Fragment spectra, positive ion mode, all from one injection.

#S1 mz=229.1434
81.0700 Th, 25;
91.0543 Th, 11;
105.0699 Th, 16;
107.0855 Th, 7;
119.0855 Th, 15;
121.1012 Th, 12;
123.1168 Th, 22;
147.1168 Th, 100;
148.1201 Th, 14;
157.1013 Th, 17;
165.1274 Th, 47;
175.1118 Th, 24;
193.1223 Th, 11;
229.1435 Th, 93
Composition C12H21O4+; not identified further. Confidence 1.00. RT = 2.8 min.
Assigned peaks: m/z 81.0700 C6H9+; m/z 91.0543 C7H7+; m/z 105.0699 C8H9+; m/z 107.0855 C8H11+; m/z 119.0855 C9H11+; m/z 123.1168 C9H15+; m/z 147.1168 C11H15+; m/z 157.1013 C12H13+; m/z 165.1274 C11H17O+; m/z 175.1118 C12H15O+; m/z 193.1223 C12H17O2+; m/z 229.1435 C12H21O4+ precursor

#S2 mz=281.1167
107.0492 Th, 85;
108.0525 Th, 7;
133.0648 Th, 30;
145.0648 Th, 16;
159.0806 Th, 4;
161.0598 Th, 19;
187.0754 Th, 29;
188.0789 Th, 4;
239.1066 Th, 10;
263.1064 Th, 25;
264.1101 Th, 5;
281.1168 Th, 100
Composition C18H17O3+; not identified further. Confidence 1.00. RT = 2.7 min.
Assigned peaks: m/z 107.0492 C7H7O+; m/z 133.0648 C9H9O+; m/z 145.0648 C10H9O+; m/z 159.0806 C11H11O+; m/z 161.0598 C10H9O2+; m/z 187.0754 C12H11O2+; m/z 239.1066 C16H15O2+; m/z 263.1064 C18H15O2+; m/z 281.1168 C18H17O3+ precursor

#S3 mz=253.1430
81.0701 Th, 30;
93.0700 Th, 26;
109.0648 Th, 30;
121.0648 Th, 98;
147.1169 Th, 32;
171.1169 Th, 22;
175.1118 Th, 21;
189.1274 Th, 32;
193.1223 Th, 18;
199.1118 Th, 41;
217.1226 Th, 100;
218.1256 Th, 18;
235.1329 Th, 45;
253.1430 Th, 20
Composition C14H21O4+; not identified further. Confidence 1.00. RT = 2.7 min.
Assigned peaks: m/z 81.0701 C6H9+; m/z 93.0700 C7H9+; m/z 109.0648 C7H9O+; m/z 121.0648 C8H9O+; m/z 147.1169 C11H15+; m/z 171.1169 C13H15+; m/z 175.1118 C12H15O+; m/z 189.1274 C13H17O+; m/z 193.1223 C12H17O2+; m/z 199.1118 C14H15O+; m/z 217.1226 C14H17O2+; m/z 235.1329 C14H19O3+; m/z 253.1430 C14H21O4+ precursor

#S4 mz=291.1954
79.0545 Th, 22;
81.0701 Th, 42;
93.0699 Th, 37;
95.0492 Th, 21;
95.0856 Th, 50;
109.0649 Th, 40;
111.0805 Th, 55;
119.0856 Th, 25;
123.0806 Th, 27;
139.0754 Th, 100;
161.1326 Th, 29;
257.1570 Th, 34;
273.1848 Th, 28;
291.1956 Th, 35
Level 4: C18H27O3+. RT = 2.8 min.
Assigned peaks: m/z 79.0545 C6H7+; m/z 81.0701 C6H9+; m/z 93.0699 C7H9+; m/z 95.0492 C6H7O+; m/z 95.0856 C7H11+; m/z 109.0649 C7H9O+; m/z 111.0805 C7H11O+; m/z 119.0856 C9H11+; m/z 123.0806 C8H11O+; m/z 139.0754 C8H11O2+; m/z 161.1326 C12H17+; m/z 273.1848 C18H25O2+; m/z 291.1956 C18H27O3+ precursor

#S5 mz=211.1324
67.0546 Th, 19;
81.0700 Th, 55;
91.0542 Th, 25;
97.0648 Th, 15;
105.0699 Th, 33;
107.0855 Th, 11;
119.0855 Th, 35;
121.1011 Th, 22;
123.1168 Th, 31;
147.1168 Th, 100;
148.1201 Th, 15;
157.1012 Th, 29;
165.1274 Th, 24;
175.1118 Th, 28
Composition C12H19O3+; not identified further. Possibly formed in the source. Confidence 1.00. RT = 2.8 min.
Assigned peaks: m/z 67.0546 C5H7+; m/z 81.0700 C6H9+; m/z 91.0542 C7H7+; m/z 97.0648 C6H9O+; m/z 105.0699 C8H9+; m/z 107.0855 C8H11+; m/z 119.0855 C9H11+; m/z 123.1168 C9H15+; m/z 147.1168 C11H15+; m/z 157.1012 C12H13+; m/z 165.1274 C11H17O+; m/z 175.1118 C12H15O+

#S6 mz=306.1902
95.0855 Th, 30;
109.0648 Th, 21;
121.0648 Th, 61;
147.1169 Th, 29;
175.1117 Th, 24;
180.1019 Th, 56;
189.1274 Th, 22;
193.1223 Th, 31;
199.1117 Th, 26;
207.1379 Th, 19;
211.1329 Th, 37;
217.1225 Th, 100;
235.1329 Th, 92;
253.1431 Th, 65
C14H28NO6+; most likely C14H24O6 as [M+NH4]+. No structure assigned. Confidence 0.99. RT = 2.7 min.
Structure candidates for C14H24O6 [M+NH4]+, most likely first: 3,10-dihydroxy-4,9-dimethyldodec-6-enedioic acid, CC(CC=CCC(C)C(O)CC(=O)O)C(O)CC(=O)O 0.29; something else 0.71
Assigned peaks: m/z 95.0855 C7H11+; m/z 109.0648 C7H9O+; m/z 121.0648 C8H9O+; m/z 147.1169 C11H15+; m/z 175.1117 C12H15O+; m/z 189.1274 C13H17O+; m/z 193.1223 C12H17O2+; m/z 207.1379 C13H19O2+; m/z 211.1329 C12H19O3+; m/z 217.1225 C14H17O2+; m/z 235.1329 C14H19O3+; m/z 253.1431 C14H21O4+

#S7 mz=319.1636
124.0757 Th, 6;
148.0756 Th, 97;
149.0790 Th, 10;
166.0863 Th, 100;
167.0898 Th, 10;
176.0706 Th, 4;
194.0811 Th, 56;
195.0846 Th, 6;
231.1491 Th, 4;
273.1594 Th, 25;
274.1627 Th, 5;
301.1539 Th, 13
C17H23N2O4+; most likely C17H22N2O4 as [M+H]+. No structure assigned. Confidence 0.96. RT = 3.0 min.
Assigned peaks: m/z 124.0757 C7H10NO+; m/z 148.0756 C9H10NO+; m/z 166.0863 C9H12NO2+; m/z 176.0706 C10H10NO2+; m/z 194.0811 C10H12NO3+; m/z 231.1491 C14H19N2O+; m/z 273.1594 C16H21N2O2+; m/z 301.1539 C17H21N2O3+

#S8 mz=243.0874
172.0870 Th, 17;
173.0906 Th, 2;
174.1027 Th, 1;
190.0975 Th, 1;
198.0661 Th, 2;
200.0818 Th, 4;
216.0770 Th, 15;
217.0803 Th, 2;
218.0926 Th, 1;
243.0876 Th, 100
lumichrome, C12H10N4O2, [M+H]+, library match (level 2). SMILES Cc1cc2nc3nc(O)nc(O)c3nc2cc1C. Compound class: Organoheterocyclic compounds > Pteridines and derivatives. RT = 2.7 min.
Assigned peaks: m/z 172.0870 C10H10N3+; m/z 198.0661 C11H8N3O+; m/z 200.0818 C11H10N3O+; m/z 216.0770 C11H10N3O2+; m/z 243.0876 C12H11N4O2+ precursor

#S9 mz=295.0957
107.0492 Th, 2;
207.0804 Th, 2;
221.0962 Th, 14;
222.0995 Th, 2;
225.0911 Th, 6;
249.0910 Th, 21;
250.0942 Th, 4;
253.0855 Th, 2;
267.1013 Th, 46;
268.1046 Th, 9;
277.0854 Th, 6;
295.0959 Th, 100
Composition C18H15O4+; not identified further. Confidence 1.00. RT = 2.9 min.
Assigned peaks: m/z 107.0492 C7H7O+; m/z 207.0804 C15H11O+; m/z 221.0962 C16H13O+; m/z 225.0911 C15H13O2+; m/z 249.0910 C17H13O2+; m/z 253.0855 C16H13O3+; m/z 267.1013 C17H15O3+; m/z 277.0854 C18H13O3+; m/z 295.0959 C18H15O4+ precursor

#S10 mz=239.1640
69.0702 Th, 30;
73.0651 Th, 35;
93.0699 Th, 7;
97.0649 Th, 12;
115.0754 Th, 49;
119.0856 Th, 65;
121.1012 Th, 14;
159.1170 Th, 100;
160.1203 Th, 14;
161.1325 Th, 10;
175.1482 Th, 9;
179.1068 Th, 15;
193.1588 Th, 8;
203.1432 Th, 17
Composition C14H23O3+; not identified further. Confidence 0.99. RT = 2.5 min.
Assigned peaks: m/z 69.0702 C5H9+; m/z 73.0651 C4H9O+; m/z 93.0699 C7H9+; m/z 97.0649 C6H9O+; m/z 115.0754 C6H11O2+; m/z 119.0856 C9H11+; m/z 159.1170 C12H15+; m/z 161.1325 C12H17+; m/z 175.1482 C13H19+; m/z 179.1068 C11H15O2+; m/z 193.1588 C13H21O+; m/z 203.1432 C14H19O+

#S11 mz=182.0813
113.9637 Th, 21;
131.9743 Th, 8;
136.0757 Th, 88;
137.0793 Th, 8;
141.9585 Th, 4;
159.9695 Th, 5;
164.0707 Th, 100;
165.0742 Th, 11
C9H12NO3+; most likely C9H11NO3 as [M+H]+. No structure assigned. Confidence 0.90. RT = 2.6 min.
Assigned peaks: m/z 136.0757 C8H10NO+; m/z 164.0707 C9H10NO2+

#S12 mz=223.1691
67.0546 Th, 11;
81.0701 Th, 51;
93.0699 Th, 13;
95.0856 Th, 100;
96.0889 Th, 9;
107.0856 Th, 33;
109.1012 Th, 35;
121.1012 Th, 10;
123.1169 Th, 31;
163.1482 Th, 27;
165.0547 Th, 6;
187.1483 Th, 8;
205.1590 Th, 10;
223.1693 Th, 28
Composition C14H23O2+; not identified further. Confidence 1.00. RT = 2.5 min.
Assigned peaks: m/z 67.0546 C5H7+; m/z 81.0701 C6H9+; m/z 93.0699 C7H9+; m/z 95.0856 C7H11+; m/z 107.0856 C8H11+; m/z 109.1012 C8H13+; m/z 123.1169 C9H15+; m/z 163.1482 C12H19+; m/z 187.1483 C14H19+; m/z 205.1590 C14H21O+; m/z 223.1693 C14H23O2+ precursor

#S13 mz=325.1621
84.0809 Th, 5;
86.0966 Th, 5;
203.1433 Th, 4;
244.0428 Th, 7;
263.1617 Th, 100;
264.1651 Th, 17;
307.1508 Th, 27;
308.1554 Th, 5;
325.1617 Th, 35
C15H26NaO6+; most likely C15H26O6 as [M+Na]+. No structure assigned. Confidence 0.93. RT = 2.5 min.
Assigned peaks: m/z 203.1433 C14H19O+; m/z 263.1617 C14H24NaO3+; m/z 307.1508 C15H24NaO5+; m/z 325.1617 C15H26NaO6+ precursor

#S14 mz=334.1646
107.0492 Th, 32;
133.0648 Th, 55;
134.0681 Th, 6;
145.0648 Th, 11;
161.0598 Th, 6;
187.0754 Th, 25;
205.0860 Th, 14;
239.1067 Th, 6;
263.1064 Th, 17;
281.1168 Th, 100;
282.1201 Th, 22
C18H24NO5+; most likely C18H20O5 as [M+NH4]+. No structure assigned. Confidence 0.98. RT = 2.7 min.
Assigned peaks: m/z 107.0492 C7H7O+; m/z 133.0648 C9H9O+; m/z 145.0648 C10H9O+; m/z 161.0598 C10H9O2+; m/z 187.0754 C12H11O2+; m/z 205.0860 C12H13O3+; m/z 239.1067 C16H15O2+; m/z 263.1064 C18H15O2+; m/z 281.1168 C18H17O3+

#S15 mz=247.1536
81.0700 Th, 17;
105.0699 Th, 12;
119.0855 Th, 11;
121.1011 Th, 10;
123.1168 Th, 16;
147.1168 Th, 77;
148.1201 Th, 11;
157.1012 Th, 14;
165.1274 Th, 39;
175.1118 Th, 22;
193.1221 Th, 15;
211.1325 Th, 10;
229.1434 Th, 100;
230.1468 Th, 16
C12H23O5+; most likely C12H22O5 as [M+H]+. No structure assigned. Confidence 0.99. RT = 2.8 min.
Structure candidates for C12H22O5 [M+H]+, most likely first: 3-hydroxydodecanedioic acid, O=C(O)CCCCCCCCC(O)CC(=O)O 0.30; 6-hydroxydodecanedioic acid, O=C(O)CCCCCC(O)CCCCC(=O)O 0.08; 5-hydroxydodecanedioic acid, O=C(O)CCCCCCC(O)CCCC(=O)O 0.05; something else 0.57
Assigned peaks: m/z 81.0700 C6H9+; m/z 105.0699 C8H9+; m/z 119.0855 C9H11+; m/z 123.1168 C9H15+; m/z 147.1168 C11H15+; m/z 157.1012 C12H13+; m/z 165.1274 C11H17O+; m/z 175.1118 C12H15O+; m/z 193.1221 C12H17O2+; m/z 211.1325 C12H19O3+; m/z 229.1434 C12H21O4+

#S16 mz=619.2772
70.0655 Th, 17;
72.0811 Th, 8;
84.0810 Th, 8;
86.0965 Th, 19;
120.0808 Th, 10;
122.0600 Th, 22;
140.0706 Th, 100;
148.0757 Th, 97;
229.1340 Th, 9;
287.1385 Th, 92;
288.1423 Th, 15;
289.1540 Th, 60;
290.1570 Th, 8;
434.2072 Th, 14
C33H39N4O8+; most likely C33H38N4O8 as [M+H]+. No structure assigned. Class: Tetrapyrroles and derivatives. Confidence 0.92. RT = 3.0 min.
Structure candidates for C33H38N4O8 [M+H]+, most likely first: C=CC1=C(C)C(Cc2[nH]c(C3c4[nH]c(CC5NC(=O)C(C)=C5CCO)c(C)c4C(=O)C3C(=O)O)c(CCC(=O)O)c2C)NC1=O (in silico) 0.19; something else 0.81
Assigned peaks: m/z 70.0655 C4H8N+; m/z 72.0811 C4H10N+; m/z 84.0810 C5H10N+; m/z 86.0965 C5H12N+; m/z 120.0808 C8H10N+; m/z 122.0600 C7H8NO+; m/z 140.0706 C7H10NO2+; m/z 148.0757 C9H10NO+; m/z 229.1340 C14H17N2O+; m/z 287.1385 C16H19N2O3+; m/z 289.1540 C16H21N2O3+; m/z 434.2072 C25H28N3O4+

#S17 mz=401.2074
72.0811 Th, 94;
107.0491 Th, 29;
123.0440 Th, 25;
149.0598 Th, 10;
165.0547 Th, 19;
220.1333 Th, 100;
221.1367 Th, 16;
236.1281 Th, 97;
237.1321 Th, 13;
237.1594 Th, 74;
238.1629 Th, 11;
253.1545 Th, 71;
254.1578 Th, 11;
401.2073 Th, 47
C22H29N2O5+; most likely C22H28N2O5 as [M+H]+. No structure assigned. Class: Phenols. Confidence 0.98. RT = 2.5 min.
Structure candidates for C22H28N2O5 [M+H]+, most likely first: O=C(CCc1ccc(O)cc1)NCCCCNC(=O)CCc1ccc(O)c(O)c1 (in silico) 0.21; something else 0.79
Assigned peaks: m/z 72.0811 C4H10N+; m/z 107.0491 C7H7O+; m/z 123.0440 C7H7O2+; m/z 149.0598 C9H9O2+; m/z 165.0547 C9H9O3+; m/z 220.1333 C13H18NO2+; m/z 236.1281 C13H18NO3+; m/z 237.1594 C13H21N2O2+; m/z 253.1545 C13H21N2O3+; m/z 401.2073 C22H29N2O5+ precursor

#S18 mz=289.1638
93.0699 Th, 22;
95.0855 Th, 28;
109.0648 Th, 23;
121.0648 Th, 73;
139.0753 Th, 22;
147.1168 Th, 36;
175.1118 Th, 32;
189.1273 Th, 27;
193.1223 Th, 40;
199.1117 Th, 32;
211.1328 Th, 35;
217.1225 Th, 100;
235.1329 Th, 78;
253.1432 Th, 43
C14H25O6+; most likely C14H24O6 as [M+H]+. No structure assigned. Confidence 0.99. RT = 2.7 min.
Structure candidates for C14H24O6 [M+H]+, most likely first: 3,10-dihydroxy-4,9-dimethyldodec-6-enedioic acid, CC(CC=CCC(C)C(O)CC(=O)O)C(O)CC(=O)O 0.30; something else 0.70
Assigned peaks: m/z 93.0699 C7H9+; m/z 95.0855 C7H11+; m/z 109.0648 C7H9O+; m/z 121.0648 C8H9O+; m/z 139.0753 C8H11O2+; m/z 147.1168 C11H15+; m/z 175.1118 C12H15O+; m/z 189.1273 C13H17O+; m/z 193.1223 C12H17O2+; m/z 199.1117 C14H15O+; m/z 211.1328 C12H19O3+; m/z 217.1225 C14H17O2+; m/z 235.1329 C14H19O3+; m/z 253.1432 C14H21O4+

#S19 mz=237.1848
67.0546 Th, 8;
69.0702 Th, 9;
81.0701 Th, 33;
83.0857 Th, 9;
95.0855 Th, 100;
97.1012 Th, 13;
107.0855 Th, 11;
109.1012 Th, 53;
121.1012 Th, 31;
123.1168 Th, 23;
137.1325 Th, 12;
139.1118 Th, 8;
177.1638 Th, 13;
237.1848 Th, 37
C15H25O2+; most likely C15H24O2 as [M+H]+. No structure assigned. Confidence 0.87. RT = 2.9 min.
Assigned peaks: m/z 67.0546 C5H7+; m/z 69.0702 C5H9+; m/z 81.0701 C6H9+; m/z 83.0857 C6H11+; m/z 95.0855 C7H11+; m/z 97.1012 C7H13+; m/z 107.0855 C8H11+; m/z 109.1012 C8H13+; m/z 123.1168 C9H15+; m/z 137.1325 C10H17+; m/z 139.1118 C9H15O+; m/z 177.1638 C13H21+; m/z 237.1848 C15H25O2+ precursor

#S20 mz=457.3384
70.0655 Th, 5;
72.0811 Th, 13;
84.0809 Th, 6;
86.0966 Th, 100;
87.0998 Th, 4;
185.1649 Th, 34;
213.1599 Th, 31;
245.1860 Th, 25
C23H45N4O5+; most likely C23H44N4O5 as [M+H]+. No structure assigned. Confidence 0.99. RT = 2.9 min.
Assigned peaks: m/z 70.0655 C4H8N+; m/z 72.0811 C4H10N+; m/z 84.0809 C5H10N+; m/z 86.0966 C5H12N+; m/z 185.1649 C10H21N2O+; m/z 213.1599 C11H21N2O2+; m/z 245.1860 C12H25N2O3+

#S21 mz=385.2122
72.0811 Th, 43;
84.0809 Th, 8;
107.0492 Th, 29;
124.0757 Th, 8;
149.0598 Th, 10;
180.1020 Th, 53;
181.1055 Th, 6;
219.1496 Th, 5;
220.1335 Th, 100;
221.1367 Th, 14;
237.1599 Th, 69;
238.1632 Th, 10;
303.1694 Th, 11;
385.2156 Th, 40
Composition C22H29N2O4+; not identified further. Confidence 0.98. RT = 2.7 min.
Assigned peaks: m/z 72.0811 C4H10N+; m/z 84.0809 C5H10N+; m/z 107.0492 C7H7O+; m/z 124.0757 C7H10NO+; m/z 149.0598 C9H9O2+; m/z 180.1020 C10H14NO2+; m/z 219.1496 C13H19N2O+; m/z 220.1335 C13H18NO2+; m/z 237.1599 C13H21N2O2+; m/z 303.1694 C17H23N2O3+; m/z 385.2156 C22H29N2O4+ precursor

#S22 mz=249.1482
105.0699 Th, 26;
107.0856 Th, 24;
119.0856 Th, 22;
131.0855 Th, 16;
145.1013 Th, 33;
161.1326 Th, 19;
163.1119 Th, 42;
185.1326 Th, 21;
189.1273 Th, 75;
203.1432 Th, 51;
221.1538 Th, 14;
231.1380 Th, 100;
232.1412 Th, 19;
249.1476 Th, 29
Composition C15H21O3+; not identified further. Confidence 1.00. RT = 2.5 min.
Assigned peaks: m/z 105.0699 C8H9+; m/z 107.0856 C8H11+; m/z 119.0856 C9H11+; m/z 131.0855 C10H11+; m/z 145.1013 C11H13+; m/z 161.1326 C12H17+; m/z 163.1119 C11H15O+; m/z 185.1326 C14H17+; m/z 189.1273 C13H17O+; m/z 203.1432 C14H19O+; m/z 221.1538 C14H21O2+; m/z 231.1380 C15H19O2+; m/z 249.1476 C15H21O3+ precursor

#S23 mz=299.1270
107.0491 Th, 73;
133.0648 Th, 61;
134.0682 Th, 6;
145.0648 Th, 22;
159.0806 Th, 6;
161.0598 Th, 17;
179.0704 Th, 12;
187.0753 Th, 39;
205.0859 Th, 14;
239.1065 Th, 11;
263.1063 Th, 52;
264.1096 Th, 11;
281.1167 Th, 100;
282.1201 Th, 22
Tentative: Enterolactone (C18H18O4, [M+H]+), O=C1OCC(Cc2cccc(O)c2)C1Cc1cccc(O)c1, or a close isomer. (Lignans, neolignans and related compounds > Furanoid lignans). RT = 2.8 min.
Assigned peaks: m/z 107.0491 C7H7O+; m/z 133.0648 C9H9O+; m/z 145.0648 C10H9O+; m/z 159.0806 C11H11O+; m/z 161.0598 C10H9O2+; m/z 179.0704 C10H11O3+; m/z 187.0753 C12H11O2+; m/z 205.0859 C12H13O3+; m/z 239.1065 C16H15O2+; m/z 263.1063 C18H15O2+; m/z 281.1167 C18H17O3+

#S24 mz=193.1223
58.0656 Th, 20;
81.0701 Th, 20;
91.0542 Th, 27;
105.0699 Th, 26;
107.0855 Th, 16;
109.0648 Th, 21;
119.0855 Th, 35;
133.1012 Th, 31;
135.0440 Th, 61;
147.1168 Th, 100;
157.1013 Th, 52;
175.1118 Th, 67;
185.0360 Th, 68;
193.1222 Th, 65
Composition C12H17O2+; not identified further. Possibly formed in the source. Confidence 1.00. RT = 2.8 min.
Assigned peaks: m/z 81.0701 C6H9+; m/z 91.0542 C7H7+; m/z 105.0699 C8H9+; m/z 107.0855 C8H11+; m/z 109.0648 C7H9O+; m/z 119.0855 C9H11+; m/z 135.0440 C8H7O2+; m/z 147.1168 C11H15+; m/z 157.1013 C12H13+; m/z 175.1118 C12H15O+; m/z 193.1222 C12H17O2+ precursor

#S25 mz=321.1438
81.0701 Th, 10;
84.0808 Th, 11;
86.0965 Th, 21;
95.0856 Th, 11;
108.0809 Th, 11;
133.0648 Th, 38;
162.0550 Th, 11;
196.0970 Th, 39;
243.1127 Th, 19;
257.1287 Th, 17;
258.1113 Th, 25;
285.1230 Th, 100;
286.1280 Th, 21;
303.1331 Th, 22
Best ion formula, uncertain: C16H21N2O5+. Confidence 0.78. RT = 2.7 min.
Assigned peaks: m/z 81.0701 C6H9+; m/z 84.0808 C5H10N+; m/z 86.0965 C5H12N+; m/z 95.0856 C7H11+; m/z 108.0809 C7H10N+; m/z 133.0648 C9H9O+; m/z 162.0550 C9H8NO2+; m/z 196.0970 C10H14NO3+; m/z 243.1127 C14H15N2O2+; m/z 257.1287 C15H17N2O2+; m/z 258.1113 C15H16NO3+; m/z 285.1230 C16H17N2O3+; m/z 303.1331 C16H19N2O4+

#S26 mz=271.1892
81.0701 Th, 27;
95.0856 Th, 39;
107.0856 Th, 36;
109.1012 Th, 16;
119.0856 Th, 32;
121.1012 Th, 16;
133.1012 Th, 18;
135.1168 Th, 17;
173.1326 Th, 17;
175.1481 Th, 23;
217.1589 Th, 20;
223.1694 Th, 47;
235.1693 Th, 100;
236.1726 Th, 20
C15H27O4+; most likely C15H26O4 as [M+H]+. No structure assigned. Confidence 0.89. RT = 2.5 min.
Structure candidates for C15H26O4 [M+H]+, most likely first: CC1CCC2C(C)(C)CC(C)(CO)C2(O)C1C(=O)O 0.05; CC1(CO)C(O)CCC2(C)C1CCCC21OCCO1 0.05; something else 0.90
Assigned peaks: m/z 81.0701 C6H9+; m/z 95.0856 C7H11+; m/z 107.0856 C8H11+; m/z 109.1012 C8H13+; m/z 119.0856 C9H11+; m/z 135.1168 C10H15+; m/z 173.1326 C13H17+; m/z 175.1481 C13H19+; m/z 217.1589 C15H21O+; m/z 223.1694 C14H23O2+; m/z 235.1693 C15H23O2+

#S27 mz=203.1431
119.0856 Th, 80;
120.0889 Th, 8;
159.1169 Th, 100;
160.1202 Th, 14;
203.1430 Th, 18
Composition C14H19O+; not identified further. Confidence 0.99. RT = 2.5 min.
Assigned peaks: m/z 119.0856 C9H11+; m/z 159.1169 C12H15+; m/z 203.1430 C14H19O+ precursor

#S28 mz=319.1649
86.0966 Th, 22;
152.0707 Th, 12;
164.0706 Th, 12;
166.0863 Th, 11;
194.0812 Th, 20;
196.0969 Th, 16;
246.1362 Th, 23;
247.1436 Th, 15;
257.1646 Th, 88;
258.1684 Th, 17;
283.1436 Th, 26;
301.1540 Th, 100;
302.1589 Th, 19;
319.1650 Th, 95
C17H23N2O4+; most likely C17H22N2O4 as [M+H]+. No structure assigned. Confidence 0.91. RT = 2.6 min.
Assigned peaks: m/z 86.0966 C5H12N+; m/z 152.0707 C8H10NO2+; m/z 164.0706 C9H10NO2+; m/z 166.0863 C9H12NO2+; m/z 194.0812 C10H12NO3+; m/z 196.0969 C10H14NO3+; m/z 246.1362 C14H18N2O2+•; m/z 247.1436 C14H19N2O2+; m/z 257.1646 C16H21N2O+; m/z 283.1436 C17H19N2O2+; m/z 301.1540 C17H21N2O3+; m/z 319.1650 C17H23N2O4+ precursor

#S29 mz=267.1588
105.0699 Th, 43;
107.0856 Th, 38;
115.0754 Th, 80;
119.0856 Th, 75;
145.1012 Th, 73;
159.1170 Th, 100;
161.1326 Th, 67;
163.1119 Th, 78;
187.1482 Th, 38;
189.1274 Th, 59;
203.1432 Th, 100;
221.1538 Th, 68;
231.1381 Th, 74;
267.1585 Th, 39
Composition C15H23O4+; not identified further. Confidence 1.00. RT = 2.5 min.
Assigned peaks: m/z 105.0699 C8H9+; m/z 107.0856 C8H11+; m/z 115.0754 C6H11O2+; m/z 119.0856 C9H11+; m/z 145.1012 C11H13+; m/z 159.1170 C12H15+; m/z 161.1326 C12H17+; m/z 163.1119 C11H15O+; m/z 187.1482 C14H19+; m/z 189.1274 C13H17O+; m/z 203.1432 C14H19O+; m/z 221.1538 C14H21O2+; m/z 231.1381 C15H19O2+; m/z 267.1585 C15H23O4+ precursor

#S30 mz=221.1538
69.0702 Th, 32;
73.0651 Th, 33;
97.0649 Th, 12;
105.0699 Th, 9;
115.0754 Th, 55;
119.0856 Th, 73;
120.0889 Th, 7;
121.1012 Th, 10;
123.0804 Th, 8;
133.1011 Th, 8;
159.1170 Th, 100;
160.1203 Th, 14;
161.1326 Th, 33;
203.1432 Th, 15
Composition C14H21O2+; not identified further. Confidence 1.00. RT = 2.5 min.
Assigned peaks: m/z 69.0702 C5H9+; m/z 73.0651 C4H9O+; m/z 97.0649 C6H9O+; m/z 105.0699 C8H9+; m/z 115.0754 C6H11O2+; m/z 119.0856 C9H11+; m/z 123.0804 C8H11O+; m/z 159.1170 C12H15+; m/z 161.1326 C12H17+; m/z 203.1432 C14H19O+

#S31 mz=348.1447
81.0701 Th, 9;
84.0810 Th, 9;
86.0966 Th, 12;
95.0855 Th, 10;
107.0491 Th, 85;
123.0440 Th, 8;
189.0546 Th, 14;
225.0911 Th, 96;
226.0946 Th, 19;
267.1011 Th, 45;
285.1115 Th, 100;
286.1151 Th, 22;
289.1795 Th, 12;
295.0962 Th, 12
C18H22NO6+; most likely C18H18O6 as [M+NH4]+. No structure assigned. Confidence 0.99. RT = 2.8 min.
Assigned peaks: m/z 81.0701 C6H9+; m/z 95.0855 C7H11+; m/z 107.0491 C7H7O+; m/z 123.0440 C7H7O2+; m/z 189.0546 C11H9O3+; m/z 225.0911 C15H13O2+; m/z 267.1011 C17H15O3+; m/z 285.1115 C17H17O4+; m/z 295.0962 C18H15O4+

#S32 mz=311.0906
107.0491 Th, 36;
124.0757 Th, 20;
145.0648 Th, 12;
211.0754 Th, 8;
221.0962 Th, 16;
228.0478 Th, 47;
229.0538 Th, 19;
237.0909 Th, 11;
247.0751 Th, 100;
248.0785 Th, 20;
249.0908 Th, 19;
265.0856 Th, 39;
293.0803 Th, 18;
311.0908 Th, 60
Composition C18H15O5+; not identified further. Confidence 0.99. RT = 2.7 min.
Assigned peaks: m/z 107.0491 C7H7O+; m/z 145.0648 C10H9O+; m/z 211.0754 C14H11O2+; m/z 221.0962 C16H13O+; m/z 237.0909 C16H13O2+; m/z 247.0751 C17H11O2+; m/z 249.0908 C17H13O2+; m/z 265.0856 C17H13O3+; m/z 293.0803 C18H13O4+; m/z 311.0908 C18H15O5+ precursor

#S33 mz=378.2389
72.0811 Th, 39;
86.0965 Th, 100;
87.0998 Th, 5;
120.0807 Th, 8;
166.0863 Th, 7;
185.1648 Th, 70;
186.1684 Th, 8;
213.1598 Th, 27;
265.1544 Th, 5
C20H32N3O4+; most likely C20H31N3O4 as [M+H]+. No structure assigned. Class: Polypeptides. Confidence 1.00. RT = 2.6 min.
Structure candidates for C20H31N3O4 [M+H]+, most likely first: Ile-Val-Phe, CCC(C)C(N)C(=O)NC(C(=O)NC(Cc1ccccc1)C(=O)O)C(C)C 0.44; Leu-Val-Phe, CC(C)CC(N)C(=O)NC(C(=O)NC(Cc1ccccc1)C(=O)O)C(C)C 0.04; Val-Ile-Phe, CCC(C)C(NC(=O)C(N)C(C)C)C(=O)NC(Cc1ccccc1)C(=O)O 0.03; something else 0.49
Assigned peaks: m/z 72.0811 C4H10N+; m/z 86.0965 C5H12N+; m/z 120.0807 C8H10N+; m/z 166.0863 C9H12NO2+; m/z 185.1648 C10H21N2O+; m/z 213.1598 C11H21N2O2+; m/z 265.1544 C14H21N2O3+

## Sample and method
Organism or sample type: Mus musculus
Acquired on: Q Exactive
Preparation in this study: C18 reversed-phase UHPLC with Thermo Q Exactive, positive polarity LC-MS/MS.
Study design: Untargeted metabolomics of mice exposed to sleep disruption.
Strain: C57BL/6N
Method: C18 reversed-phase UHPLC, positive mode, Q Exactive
Treatment: sleep disruption (group not specified)
Title: ONR MouseStudy
